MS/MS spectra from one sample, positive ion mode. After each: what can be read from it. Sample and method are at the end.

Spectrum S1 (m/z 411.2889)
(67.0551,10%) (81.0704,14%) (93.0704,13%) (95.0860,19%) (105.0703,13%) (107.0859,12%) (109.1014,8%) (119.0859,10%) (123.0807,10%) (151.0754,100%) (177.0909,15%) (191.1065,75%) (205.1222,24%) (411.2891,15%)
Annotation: Ion formula C27H39O3+; adduct and structure open. Estimated probability 1.00. Collision energy 27.5.
Peak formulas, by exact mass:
  411.2891 = C27H39O3+ (precursor)
  205.1222 = C13H17O2+
  191.1065 = C12H15O2+
  177.0909 = C11H13O2+
  151.0754 = C9H11O2+
  123.0807 = C8H11O+
  119.0859 = C9H11+
  109.1014 = C8H13+
  107.0859 = C8H11+
  105.0703 = C8H9+
  95.0860 = C7H11+
  93.0704 = C7H9+
  81.0704 = C6H9+
  67.0551 = C5H7+

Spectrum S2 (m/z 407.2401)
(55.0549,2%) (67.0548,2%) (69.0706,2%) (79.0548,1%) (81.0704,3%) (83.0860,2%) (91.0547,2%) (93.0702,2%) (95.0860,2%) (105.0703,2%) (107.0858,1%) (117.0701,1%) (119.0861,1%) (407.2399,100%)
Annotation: Likely formula C21H36O6 ([M+Na]+, ion C21H36NaO6+). Estimated probability 0.93. Collision energy 27.5.
Chance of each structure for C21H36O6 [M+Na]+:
  0.16 CCCCCC(=O)OC1C=C(CO)C(O)(CO)C2(C)C(O)CCC(C)(C)C12
  0.84 none of these
Peak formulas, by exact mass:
  407.2399 = C21H36NaO6+ (precursor)
  119.0861 = C9H11+
  117.0701 = C9H9+
  107.0858 = C8H11+
  105.0703 = C8H9+
  95.0860 = C7H11+
  93.0702 = C7H9+
  91.0547 = C7H7+
  83.0860 = C6H11+
  81.0704 = C6H9+
  79.0548 = C6H7+
  69.0706 = C5H9+
  67.0548 = C5H7+
  55.0549 = C4H7+

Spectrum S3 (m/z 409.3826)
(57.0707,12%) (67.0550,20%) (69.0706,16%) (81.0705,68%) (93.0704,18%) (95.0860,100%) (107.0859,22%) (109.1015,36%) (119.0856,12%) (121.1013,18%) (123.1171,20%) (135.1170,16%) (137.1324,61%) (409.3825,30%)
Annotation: Ion formula C30H49+; adduct and structure open. Estimated probability 1.00. Collision energy 27.5.
Peak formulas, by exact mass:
  409.3825 = C30H49+ (precursor)
  137.1324 = C10H17+
  135.1170 = C10H15+
  123.1171 = C9H15+
  121.1013 = C9H13+
  119.0856 = C9H11+
  109.1015 = C8H13+
  107.0859 = C8H11+
  95.0860 = C7H11+
  93.0704 = C7H9+
  81.0705 = C6H9+
  69.0706 = C5H9+
  67.0550 = C5H7+
  57.0707 = C4H9+

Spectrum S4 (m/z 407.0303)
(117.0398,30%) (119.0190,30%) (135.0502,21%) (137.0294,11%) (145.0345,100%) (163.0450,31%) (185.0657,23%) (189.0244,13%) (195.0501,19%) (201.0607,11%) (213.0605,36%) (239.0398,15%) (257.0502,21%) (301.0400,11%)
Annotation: Formula only (level 4): C18H9F3N2O4S, [M+H]+. Collision energy 27.5.

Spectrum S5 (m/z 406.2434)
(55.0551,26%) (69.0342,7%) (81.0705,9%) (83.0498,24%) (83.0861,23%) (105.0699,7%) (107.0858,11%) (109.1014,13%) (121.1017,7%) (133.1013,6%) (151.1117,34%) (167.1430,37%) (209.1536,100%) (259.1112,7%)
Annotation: Likely formula C19H32O8 ([M+NH4]+, ion C19H36NO8+). Estimated probability 0.97. Collision energy 27.5.
Peak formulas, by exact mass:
  209.1536 = C13H21O2+
  167.1430 = C11H19O+
  151.1117 = C10H15O+
  133.1013 = C10H13+
  121.1017 = C9H13+
  109.1014 = C8H13+
  107.0858 = C8H11+
  105.0699 = C8H9+
  83.0861 = C6H11+
  83.0498 = C5H7O+
  81.0705 = C6H9+
  69.0342 = C4H5O+
  55.0551 = C4H7+

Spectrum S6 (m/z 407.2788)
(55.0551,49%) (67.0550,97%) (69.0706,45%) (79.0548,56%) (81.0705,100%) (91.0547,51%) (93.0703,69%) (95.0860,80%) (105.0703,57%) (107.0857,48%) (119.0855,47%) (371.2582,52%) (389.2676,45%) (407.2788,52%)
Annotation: Ion formula C24H39O5+; adduct and structure open. Estimated probability 1.00. Collision energy 27.5.
Peak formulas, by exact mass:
  407.2788 = C24H39O5+ (precursor)
  371.2582 = C24H35O3+ loss of 2 H2O
  119.0855 = C9H11+
  107.0857 = C8H11+
  105.0703 = C8H9+
  95.0860 = C7H11+
  93.0703 = C7H9+
  91.0547 = C7H7+
  81.0705 = C6H9+
  79.0548 = C6H7+
  69.0706 = C5H9+
  67.0550 = C5H7+
  55.0551 = C4H7+

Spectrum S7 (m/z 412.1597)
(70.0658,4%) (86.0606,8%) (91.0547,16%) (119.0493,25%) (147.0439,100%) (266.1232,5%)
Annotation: Ion formula C19H26NO9+; adduct and structure open. Estimated probability 0.96. Collision energy 27.5.
Peak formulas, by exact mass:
  266.1232 = C10H20NO7+
  147.0439 = C9H7O2+
  119.0493 = C8H7O+
  91.0547 = C7H7+
  86.0606 = C4H8NO+
  70.0658 = C4H8N+

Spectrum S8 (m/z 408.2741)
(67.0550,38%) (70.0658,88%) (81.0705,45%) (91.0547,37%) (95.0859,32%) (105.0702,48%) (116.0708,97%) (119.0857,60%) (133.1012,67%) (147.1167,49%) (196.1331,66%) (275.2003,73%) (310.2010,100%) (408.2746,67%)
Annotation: Ion formula C23H38NO5+; adduct and structure open. Likely class: Carboxylic acids and derivatives. Estimated probability 0.99. Collision energy 27.5.
Peak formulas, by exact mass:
  408.2746 = C23H38NO5+ (precursor)
  310.2010 = C17H28NO4+ loss of C6H10O
  275.2003 = C18H27O2+
  196.1331 = C11H18NO2+
  147.1167 = C11H15+
  133.1012 = C10H13+
  119.0857 = C9H11+
  116.0708 = C5H10NO2+
  105.0702 = C8H9+
  95.0859 = C7H11+
  91.0547 = C7H7+
  81.0705 = C6H9+
  70.0658 = C4H8N+
  67.0550 = C5H7+

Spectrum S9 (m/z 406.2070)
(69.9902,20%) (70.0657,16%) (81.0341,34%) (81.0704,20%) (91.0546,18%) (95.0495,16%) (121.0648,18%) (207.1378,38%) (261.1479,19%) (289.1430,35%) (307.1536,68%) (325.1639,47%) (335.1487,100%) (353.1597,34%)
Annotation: Likely formula C18H28O9 ([M+NH4]+, ion C18H32NO9+). Estimated probability 0.90. Collision energy 27.5.
Peak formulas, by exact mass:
  353.1597 = C18H25O7+ loss of 2 H2O + NH3
  335.1487 = C18H23O6+ loss of H9NO3
  307.1536 = C17H23O5+ loss of CH9NO4
  207.1378 = C13H19O2+
  121.0648 = C8H9O+
  95.0495 = C6H7O+
  91.0546 = C7H7+
  81.0704 = C6H9+
  81.0341 = C5H5O+

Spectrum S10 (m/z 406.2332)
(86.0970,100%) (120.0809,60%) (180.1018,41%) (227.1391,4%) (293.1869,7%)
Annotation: Likely formula C21H31N3O5 ([M+H]+, ion C21H32N3O5+). Likely class: Polypeptides. Estimated probability 1.00. Collision energy 27.5.
Chance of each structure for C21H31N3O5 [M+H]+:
  0.23 COC(=O)C(Cc1ccccc1)NC(=O)C(CC(C)C)NC(=O)C(C)NC(C)=O (in silico)
  0.77 none of these
Peak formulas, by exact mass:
  293.1869 = C16H25N2O3+
  227.1391 = C11H19N2O3+
  180.1018 = C10H14NO2+
  120.0809 = C8H10N+
  86.0970 = C5H12N+

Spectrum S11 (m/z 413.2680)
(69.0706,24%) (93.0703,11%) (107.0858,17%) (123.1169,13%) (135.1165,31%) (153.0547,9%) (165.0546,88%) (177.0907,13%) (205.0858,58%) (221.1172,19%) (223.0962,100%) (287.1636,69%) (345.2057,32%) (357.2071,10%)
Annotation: Ion formula C26H37O4+; adduct and structure open. Estimated probability 0.94. Collision energy 27.5.
Peak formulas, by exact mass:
  357.2071 = C22H29O4+ loss of C4H8
  223.0962 = C12H15O4+
  221.1172 = C13H17O3+
  205.0858 = C12H13O3+
  177.0907 = C11H13O2+
  165.0546 = C9H9O3+
  153.0547 = C8H9O3+
  135.1165 = C10H15+
  123.1169 = C9H15+
  107.0858 = C8H11+
  93.0703 = C7H9+
  69.0706 = C5H9+

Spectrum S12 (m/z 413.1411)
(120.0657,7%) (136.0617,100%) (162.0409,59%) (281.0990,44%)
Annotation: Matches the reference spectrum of N6-Threonylcarbamoyladenosine. Formula C15H20N6O8, ion [M+H]+, structure CC(O)C(NC(=O)Nc1ncnc2c1ncn2C1OC(CO)C(O)C1O)C(=O)O. A positional isomer or stereoisomer could give the same spectrum. Compound class: Nucleosides, nucleotides, and analogues > Purine nucleosides. Collision energy 27.5.
Peak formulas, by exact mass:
  120.0657 = C4H10NO3+ from *NC(C(=O)O)C(C)O

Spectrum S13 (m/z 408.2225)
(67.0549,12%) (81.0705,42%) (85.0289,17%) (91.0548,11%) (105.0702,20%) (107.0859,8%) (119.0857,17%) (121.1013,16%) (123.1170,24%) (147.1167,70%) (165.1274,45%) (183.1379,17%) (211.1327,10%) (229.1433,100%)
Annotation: Likely formula C18H30O9 ([M+NH4]+, ion C18H34NO9+). Estimated probability 0.99. Collision energy 27.5.
Peak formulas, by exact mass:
  229.1433 = C12H21O4+
  211.1327 = C12H19O3+
  183.1379 = C11H19O2+
  165.1274 = C11H17O+
  147.1167 = C11H15+
  123.1170 = C9H15+
  121.1013 = C9H13+
  119.0857 = C9H11+
  107.0859 = C8H11+
  105.0702 = C8H9+
  91.0548 = C7H7+
  85.0289 = C4H5O2+
  81.0705 = C6H9+
  67.0549 = C5H7+

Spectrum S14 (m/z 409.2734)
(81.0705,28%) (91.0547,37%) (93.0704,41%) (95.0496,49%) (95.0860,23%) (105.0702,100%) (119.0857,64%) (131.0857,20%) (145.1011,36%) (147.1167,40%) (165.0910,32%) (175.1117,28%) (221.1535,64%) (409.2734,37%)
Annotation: Ion formula C27H37O3+; adduct and structure open. Estimated probability 0.99. Collision energy 27.5.
Peak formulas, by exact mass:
  409.2734 = C27H37O3+ (precursor)
  221.1535 = C14H21O2+
  175.1117 = C12H15O+
  165.0910 = C10H13O2+
  147.1167 = C11H15+
  145.1011 = C11H13+
  131.0857 = C10H11+
  119.0857 = C9H11+
  105.0702 = C8H9+
  95.0860 = C7H11+
  95.0496 = C6H7O+
  93.0704 = C7H9+
  91.0547 = C7H7+
  81.0705 = C6H9+

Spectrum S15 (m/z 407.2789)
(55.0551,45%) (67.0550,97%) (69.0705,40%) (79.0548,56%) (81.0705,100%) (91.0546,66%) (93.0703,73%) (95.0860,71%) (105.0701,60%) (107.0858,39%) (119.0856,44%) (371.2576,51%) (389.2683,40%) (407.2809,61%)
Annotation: Ion formula C24H39O5+; adduct and structure open. Estimated probability 1.00. Collision energy 27.5.
Peak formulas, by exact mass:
  407.2809 = C24H39O5+ (precursor)
  389.2683 = C24H37O4+ loss of H2O
  119.0856 = C9H11+
  107.0858 = C8H11+
  105.0701 = C8H9+
  95.0860 = C7H11+
  93.0703 = C7H9+
  91.0546 = C7H7+
  81.0705 = C6H9+
  79.0548 = C6H7+
  69.0705 = C5H9+
  67.0550 = C5H7+
  55.0551 = C4H7+

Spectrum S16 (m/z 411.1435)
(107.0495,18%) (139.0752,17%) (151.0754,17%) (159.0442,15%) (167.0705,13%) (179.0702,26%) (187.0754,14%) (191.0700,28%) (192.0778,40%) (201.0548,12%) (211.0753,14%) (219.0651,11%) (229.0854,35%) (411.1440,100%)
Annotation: Likely formula C23H22O7 ([M+H]+, ion C23H23O7+). Likely class: Isoflavonoids. Estimated probability 0.95. Collision energy 27.5.
Chance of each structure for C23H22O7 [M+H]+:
  0.17 Amorphigenin, C=C(CO)C1Cc2c(ccc3c2OC2COc4cc(OC)c(OC)cc4C2C3=O)O1
  0.03 COc1cc2c(cc1OC)C1C(=O)c3ccc4c(c3OC1CO2)C=CC(C)(CO)O4
  0.80 none of these
Peak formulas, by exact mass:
  411.1440 = C23H23O7+ (precursor)
  229.0854 = C14H13O3+
  219.0651 = C12H11O4+
  211.0753 = C14H11O2+
  201.0548 = C12H9O3+
  192.0778 = C11H12O3+•
  191.0700 = C11H11O3+
  187.0754 = C12H11O2+
  179.0702 = C10H11O3+
  167.0705 = C9H11O3+
  159.0442 = C10H7O2+
  151.0754 = C9H11O2+
  139.0752 = C8H11O2+
  107.0495 = C7H7O+

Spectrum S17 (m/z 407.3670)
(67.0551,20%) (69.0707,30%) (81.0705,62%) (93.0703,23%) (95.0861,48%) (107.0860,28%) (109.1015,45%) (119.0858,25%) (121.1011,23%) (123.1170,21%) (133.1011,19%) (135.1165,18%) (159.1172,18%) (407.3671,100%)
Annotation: Ion formula C30H47+; adduct and structure open. Estimated probability 0.97. Collision energy 27.5.
Peak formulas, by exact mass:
  407.3671 = C30H47+ (precursor)
  159.1172 = C12H15+
  135.1165 = C10H15+
  133.1011 = C10H13+
  123.1170 = C9H15+
  121.1011 = C9H13+
  119.0858 = C9H11+
  109.1015 = C8H13+
  107.0860 = C8H11+
  95.0861 = C7H11+
  93.0703 = C7H9+
  81.0705 = C6H9+
  69.0707 = C5H9+
  67.0551 = C5H7+

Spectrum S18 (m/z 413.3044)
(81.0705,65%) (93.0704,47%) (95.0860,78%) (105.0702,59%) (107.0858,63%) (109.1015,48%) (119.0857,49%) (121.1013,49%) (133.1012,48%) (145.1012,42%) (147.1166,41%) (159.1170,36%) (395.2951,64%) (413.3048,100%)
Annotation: Ion formula C27H41O3+; adduct and structure open. Likely class: Steroids and steroid derivatives. Estimated probability 1.00. Collision energy 27.5.
Peak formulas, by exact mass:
  413.3048 = C27H41O3+ (precursor)
  395.2951 = C27H39O2+ loss of H2O
  159.1170 = C12H15+
  147.1166 = C11H15+
  145.1012 = C11H13+
  133.1012 = C10H13+
  121.1013 = C9H13+
  119.0857 = C9H11+
  109.1015 = C8H13+
  107.0858 = C8H11+
  105.0702 = C8H9+
  95.0860 = C7H11+
  93.0704 = C7H9+
  81.0705 = C6H9+

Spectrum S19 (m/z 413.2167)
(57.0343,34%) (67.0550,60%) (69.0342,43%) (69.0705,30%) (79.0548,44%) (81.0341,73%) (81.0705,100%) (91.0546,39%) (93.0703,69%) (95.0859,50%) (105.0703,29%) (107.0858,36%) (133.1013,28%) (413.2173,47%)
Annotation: Ion formula C21H33O8+; adduct and structure open. Estimated probability 0.96. Collision energy 27.5.
Peak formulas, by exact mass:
  413.2173 = C21H33O8+ (precursor)
  133.1013 = C10H13+
  107.0858 = C8H11+
  105.0703 = C8H9+
  95.0859 = C7H11+
  93.0703 = C7H9+
  91.0546 = C7H7+
  81.0705 = C6H9+
  81.0341 = C5H5O+
  79.0548 = C6H7+
  69.0705 = C5H9+
  69.0342 = C4H5O+
  67.0550 = C5H7+
  57.0343 = C3H5O+

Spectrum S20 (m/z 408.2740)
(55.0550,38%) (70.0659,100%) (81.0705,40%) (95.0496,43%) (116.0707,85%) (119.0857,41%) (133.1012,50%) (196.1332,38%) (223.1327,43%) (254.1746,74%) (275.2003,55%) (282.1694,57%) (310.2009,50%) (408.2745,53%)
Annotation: Ion formula C23H38NO5+; adduct and structure open. Estimated probability 0.99. Collision energy 27.5.
Peak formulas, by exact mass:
  408.2745 = C23H38NO5+ (precursor)
  310.2009 = C17H28NO4+ loss of C6H10O
  275.2003 = C18H27O2+
  254.1746 = C14H24NO3+
  223.1327 = C13H19O3+
  196.1332 = C11H18NO2+
  133.1012 = C10H13+
  119.0857 = C9H11+
  116.0707 = C5H10NO2+
  95.0496 = C6H7O+
  81.0705 = C6H9+
  70.0659 = C4H8N+
  55.0550 = C4H7+

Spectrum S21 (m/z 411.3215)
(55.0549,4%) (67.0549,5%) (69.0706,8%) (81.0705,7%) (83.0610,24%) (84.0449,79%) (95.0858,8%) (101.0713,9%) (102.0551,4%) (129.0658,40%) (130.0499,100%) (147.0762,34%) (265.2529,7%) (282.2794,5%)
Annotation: Likely formula C23H42N2O4 ([M+H]+, ion C23H43N2O4+). Likely class: Carboxylic acids and derivatives. Estimated probability 0.99. Collision energy 27.5.
Peak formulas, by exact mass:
  282.2794 = C18H36NO+
  265.2529 = C18H33O+
  147.0762 = C5H11N2O3+
  130.0499 = C5H8NO3+
  129.0658 = C5H9N2O2+
  102.0551 = C4H8NO2+
  101.0713 = C4H9N2O+
  95.0858 = C7H11+
  84.0449 = C4H6NO+
  83.0610 = C4H7N2+
  81.0705 = C6H9+
  69.0706 = C5H9+
  67.0549 = C5H7+
  55.0549 = C4H7+

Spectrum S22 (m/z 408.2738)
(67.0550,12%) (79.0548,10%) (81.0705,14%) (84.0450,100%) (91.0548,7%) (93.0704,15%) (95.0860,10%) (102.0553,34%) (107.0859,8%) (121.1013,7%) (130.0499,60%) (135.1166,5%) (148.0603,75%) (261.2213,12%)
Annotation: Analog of FA 19:2 amide of glutamic acid; mass difference -16.0313, -CH4. That gives C23H37NO5 ([M+H]+). Collision energy 27.5.
Peak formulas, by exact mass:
  261.2213 = C18H29O+
  148.0603 = C5H10NO4+
  135.1166 = C10H15+
  130.0499 = C5H8NO3+
  121.1013 = C9H13+
  107.0859 = C8H11+
  102.0553 = C4H8NO2+
  95.0860 = C7H11+
  93.0704 = C7H9+
  91.0548 = C7H7+
  84.0450 = C4H6NO+
  81.0705 = C6H9+
  79.0548 = C6H7+
  67.0550 = C5H7+

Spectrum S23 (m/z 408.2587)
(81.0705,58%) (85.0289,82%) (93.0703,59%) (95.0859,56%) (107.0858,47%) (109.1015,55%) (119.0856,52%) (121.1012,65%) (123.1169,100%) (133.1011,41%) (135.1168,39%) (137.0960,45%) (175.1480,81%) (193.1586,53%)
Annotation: Ion formula C19H38NO8+; adduct and structure open. Estimated probability 1.00. Collision energy 27.5.
Peak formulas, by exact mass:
  193.1586 = C13H21O+
  175.1480 = C13H19+
  137.0960 = C9H13O+
  135.1168 = C10H15+
  133.1011 = C10H13+
  123.1169 = C9H15+
  121.1012 = C9H13+
  119.0856 = C9H11+
  109.1015 = C8H13+
  107.0858 = C8H11+
  95.0859 = C7H11+
  93.0703 = C7H9+
  85.0289 = C4H5O2+
  81.0705 = C6H9+

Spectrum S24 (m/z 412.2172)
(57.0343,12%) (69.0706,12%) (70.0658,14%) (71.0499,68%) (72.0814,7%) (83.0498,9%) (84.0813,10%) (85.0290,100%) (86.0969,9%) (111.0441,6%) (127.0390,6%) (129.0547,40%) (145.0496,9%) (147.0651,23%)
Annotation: Likely formula C17H30O10 ([M+NH4]+, ion C17H34NO10+). Estimated probability 0.96. Collision energy 27.5.
Chance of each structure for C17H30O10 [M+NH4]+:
  0.11 C=C(C)CCOC1OC(COC2OC(C)C(O)C(O)C2O)C(O)C(O)C1O (in silico)
  0.06 C=CC(C)(C)OC1OC(COC2OC(C)C(O)C(O)C2O)C(O)C(O)C1O
  0.04 C=C(C)CCOC1OC(CO)C(O)C(O)C1OC1OC(C)C(O)C(O)C1O (in silico)
  0.79 none of these
Peak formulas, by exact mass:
  147.0651 = C6H11O4+
  145.0496 = C6H9O4+
  129.0547 = C6H9O3+
  127.0390 = C6H7O3+
  111.0441 = C6H7O2+
  85.0290 = C4H5O2+
  83.0498 = C5H7O+
  71.0499 = C4H7O+
  69.0706 = C5H9+
  57.0343 = C3H5O+

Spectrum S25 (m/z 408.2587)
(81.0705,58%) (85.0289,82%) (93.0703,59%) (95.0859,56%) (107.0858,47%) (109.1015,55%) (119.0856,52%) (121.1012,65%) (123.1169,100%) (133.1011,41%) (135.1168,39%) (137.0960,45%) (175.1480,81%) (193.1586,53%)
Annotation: Ion formula C19H38NO8+; adduct and structure open. Estimated probability 1.00. Collision energy 27.5.
Peak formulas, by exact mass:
  193.1586 = C13H21O+
  175.1480 = C13H19+
  137.0960 = C9H13O+
  135.1168 = C10H15+
  133.1011 = C10H13+
  123.1169 = C9H15+
  121.1012 = C9H13+
  119.0856 = C9H11+
  109.1015 = C8H13+
  107.0858 = C8H11+
  95.0859 = C7H11+
  93.0703 = C7H9+
  85.0289 = C4H5O2+
  81.0705 = C6H9+

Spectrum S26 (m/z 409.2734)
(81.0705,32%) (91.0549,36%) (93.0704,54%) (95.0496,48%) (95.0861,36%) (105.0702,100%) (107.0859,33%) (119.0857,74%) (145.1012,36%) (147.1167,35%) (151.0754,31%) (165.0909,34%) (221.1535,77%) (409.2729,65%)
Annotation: Ion formula C27H37O3+; adduct and structure open. Likely class: Prenol lipids. Estimated probability 0.99. Collision energy 27.5.
Peak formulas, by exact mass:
  409.2729 = C27H37O3+ (precursor)
  221.1535 = C14H21O2+
  165.0909 = C10H13O2+
  151.0754 = C9H11O2+
  147.1167 = C11H15+
  145.1012 = C11H13+
  119.0857 = C9H11+
  107.0859 = C8H11+
  105.0702 = C8H9+
  95.0861 = C7H11+
  95.0496 = C6H7O+
  93.0704 = C7H9+
  91.0549 = C7H7+
  81.0705 = C6H9+

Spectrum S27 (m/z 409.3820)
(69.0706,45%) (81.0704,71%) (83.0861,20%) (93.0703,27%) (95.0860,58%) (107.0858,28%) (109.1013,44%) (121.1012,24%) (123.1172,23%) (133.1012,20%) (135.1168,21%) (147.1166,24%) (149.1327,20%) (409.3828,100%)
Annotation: Ion formula C30H49+; adduct and structure open. Estimated probability 1.00. Collision energy 27.5.
Peak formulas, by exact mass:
  409.3828 = C30H49+ (precursor)
  149.1327 = C11H17+
  147.1166 = C11H15+
  135.1168 = C10H15+
  133.1012 = C10H13+
  123.1172 = C9H15+
  121.1012 = C9H13+
  109.1013 = C8H13+
  107.0858 = C8H11+
  95.0860 = C7H11+
  93.0703 = C7H9+
  83.0861 = C6H11+
  81.0704 = C6H9+
  69.0706 = C5H9+

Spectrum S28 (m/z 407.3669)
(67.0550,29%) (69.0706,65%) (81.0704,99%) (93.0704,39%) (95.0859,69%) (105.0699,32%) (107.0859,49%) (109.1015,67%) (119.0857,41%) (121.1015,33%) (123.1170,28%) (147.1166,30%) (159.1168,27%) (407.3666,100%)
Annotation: Ion formula C30H47+; adduct and structure open. Estimated probability 0.97. Collision energy 27.5.
Peak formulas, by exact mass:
  407.3666 = C30H47+ (precursor)
  159.1168 = C12H15+
  147.1166 = C11H15+
  123.1170 = C9H15+
  121.1015 = C9H13+
  119.0857 = C9H11+
  109.1015 = C8H13+
  107.0859 = C8H11+
  105.0699 = C8H9+
  95.0859 = C7H11+
  93.0704 = C7H9+
  81.0704 = C6H9+
  69.0706 = C5H9+
  67.0550 = C5H7+

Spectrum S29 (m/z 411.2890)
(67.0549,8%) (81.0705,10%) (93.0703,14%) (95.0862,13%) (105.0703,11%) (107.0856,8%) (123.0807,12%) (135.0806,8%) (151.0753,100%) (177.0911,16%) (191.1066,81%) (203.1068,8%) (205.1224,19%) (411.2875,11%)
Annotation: Ion formula C27H39O3+; adduct and structure open. Estimated probability 1.00. Collision energy 27.5.
Peak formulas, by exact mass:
  411.2875 = C27H39O3+ (precursor)
  205.1224 = C13H17O2+
  203.1068 = C13H15O2+
  191.1066 = C12H15O2+
  177.0911 = C11H13O2+
  151.0753 = C9H11O2+
  135.0806 = C9H11O+
  123.0807 = C8H11O+
  107.0856 = C8H11+
  105.0703 = C8H9+
  95.0862 = C7H11+
  93.0703 = C7H9+
  81.0705 = C6H9+
  67.0549 = C5H7+

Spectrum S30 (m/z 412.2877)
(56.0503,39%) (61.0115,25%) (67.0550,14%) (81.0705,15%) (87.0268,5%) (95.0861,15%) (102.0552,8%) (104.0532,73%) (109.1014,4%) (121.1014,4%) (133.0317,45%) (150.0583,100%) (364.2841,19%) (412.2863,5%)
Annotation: [M+H]+ of FA 18:2 amide of methionine, C23H41NO3S; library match, given at the level the spectrum supports. Double-bond position and branching are not determined. Belongs to N-acyl amide. Collision energy 27.5.
Peak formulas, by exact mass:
  412.2863 = C23H42NO3S+ (precursor)
  150.0583 = C5H12NO2S+
  133.0317 = C5H9O2S+
  121.1014 = C9H13+
  109.1014 = C8H13+
  104.0532 = C4H10NS+
  102.0552 = C4H8NO2+
  95.0861 = C7H11+
  87.0268 = C4H7S+
  81.0705 = C6H9+
  67.0550 = C5H7+
  61.0115 = C2H5S+
  56.0503 = C3H6N+

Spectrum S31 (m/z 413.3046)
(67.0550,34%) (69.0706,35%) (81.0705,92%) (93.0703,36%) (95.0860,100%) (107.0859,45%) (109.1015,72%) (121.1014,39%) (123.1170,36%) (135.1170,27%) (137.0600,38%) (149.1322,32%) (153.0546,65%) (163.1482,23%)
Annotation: Ion formula C27H41O3+; adduct and structure open. Estimated probability 1.00. Collision energy 27.5.
Peak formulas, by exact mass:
  163.1482 = C12H19+
  153.0546 = C8H9O3+
  149.1322 = C11H17+
  137.0600 = C8H9O2+
  135.1170 = C10H15+
  123.1170 = C9H15+
  121.1014 = C9H13+
  109.1015 = C8H13+
  107.0859 = C8H11+
  95.0860 = C7H11+
  93.0703 = C7H9+
  81.0705 = C6H9+
  69.0706 = C5H9+
  67.0550 = C5H7+

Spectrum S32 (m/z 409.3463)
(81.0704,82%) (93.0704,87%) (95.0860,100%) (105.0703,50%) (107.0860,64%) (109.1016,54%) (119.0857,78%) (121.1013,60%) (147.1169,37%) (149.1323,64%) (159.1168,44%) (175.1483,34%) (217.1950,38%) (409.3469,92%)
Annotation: Ion formula C29H45O+; adduct and structure open. Estimated probability 0.99. Collision energy 27.5.
Peak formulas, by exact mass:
  409.3469 = C29H45O+ (precursor)
  217.1950 = C16H25+
  175.1483 = C13H19+
  159.1168 = C12H15+
  149.1323 = C11H17+
  147.1169 = C11H15+
  121.1013 = C9H13+
  119.0857 = C9H11+
  109.1016 = C8H13+
  107.0860 = C8H11+
  105.0703 = C8H9+
  95.0860 = C7H11+
  93.0704 = C7H9+
  81.0704 = C6H9+

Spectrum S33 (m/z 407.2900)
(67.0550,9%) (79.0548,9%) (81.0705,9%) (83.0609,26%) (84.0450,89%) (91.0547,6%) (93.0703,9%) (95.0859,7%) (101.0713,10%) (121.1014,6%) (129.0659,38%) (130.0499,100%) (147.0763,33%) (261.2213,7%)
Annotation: FA 18:3 amide of glutamine, C23H38N2O4, [M+H]+ (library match). Collision energy 27.5.
Peak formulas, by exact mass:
  147.0763 = C5H11N2O3+
  130.0499 = C5H8NO3+
  129.0659 = C5H9N2O2+
  121.1014 = C9H13+
  101.0713 = C4H9N2O+
  95.0859 = C7H11+
  93.0703 = C7H9+
  91.0547 = C7H7+
  84.0450 = C4H6NO+
  83.0609 = C4H7N2+
  81.0705 = C6H9+
  79.0548 = C6H7+
  67.0550 = C5H7+

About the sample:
Study organism: Passiflora edulis
Instrument: Q Exactive
Study: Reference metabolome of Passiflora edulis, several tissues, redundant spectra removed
